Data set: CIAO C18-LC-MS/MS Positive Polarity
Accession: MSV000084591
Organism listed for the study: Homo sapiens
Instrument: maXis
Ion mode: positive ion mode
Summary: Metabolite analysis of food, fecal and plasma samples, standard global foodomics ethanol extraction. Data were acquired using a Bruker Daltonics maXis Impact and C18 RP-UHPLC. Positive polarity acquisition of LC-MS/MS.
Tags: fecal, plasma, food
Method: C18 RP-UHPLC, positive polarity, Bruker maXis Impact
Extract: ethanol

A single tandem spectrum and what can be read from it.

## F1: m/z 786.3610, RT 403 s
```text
- 755.336  39.7
- 754.333  100.0 [C42H48N3O10+ (loss of CH4O)]
- 362.115  37.8 [C20H16N3O4+]
- 181.086  26.9 [C10H13O3+]
- 163.112  43.0 [C11H15O+]
- 151.075  80.0 [C9H11O2+]
- 137.057  25.6
- 123.082  53.2
- 123.041  37.8
- 97.066  24.1
```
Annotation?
[M+H]+ of C43H51N3O11: Rifaximin, COC1C=COC2(C)Oc3c(C)c(O)c4c(O)c(c5c(nc6cc(C)ccn65)c4c3C2=O)NC(=O)C(C)=CC=CC(C)C(O)C(C)C(O)C(C)C(OC(C)=O)C1C, or an isomer much like it. Estimated probability 0.94.
Chance of each structure for C43H51N3O11 [M+H]+: Rifaximin, COC1C=COC2(C)Oc3c(C)c(O)c4c(O)c(c5c(nc6cc(C)ccn65)c4c3C2=O)NC(=O)C(C)=CC=CC(C)C(O)C(C)C(O)C(C)C(OC(C)=O)C1C 0.42; COC1C=COC2(C)Oc3c(C)c(O)c4c(c3C2=O)C(N)=C(Nc2ccccc2)C(=NC(=O)C(C)=CC=CC(C)C(O)C(C)C(O)C(C)C(OC(C)=O)C1C)C4=O 0.10; COC1C=COC2(C)Oc3c(C)c(O)c4c(O)c(c5c(nc6c(C)cccn65)c4c3C2=O)NC(=O)C(C)=CC=CC(C)C(O)C(C)C(O)C(C)C(OC(C)=O)C1C 0.04; CCc1ccn2c(c1)nc1c3c4c5cc(O)c3c(O)c(c12)NC(=O)C(C)=CC=CC(C)C(O)C(C)C(O)C(C)C(OC(C)=O)C(C)C(OC)C=COC(C)(O5)C4=O 0.03; COC1C=COC2(C)Oc3c(C)c(O)c4c(O)c(c5c(nc6cc(C)ccn65)c4c3C2=O)NC(=O)C(C)=CC=CC(C)C(O)C(C)C(O)C2CC2(OC(C)O)C1C 0.03; none of these 0.38
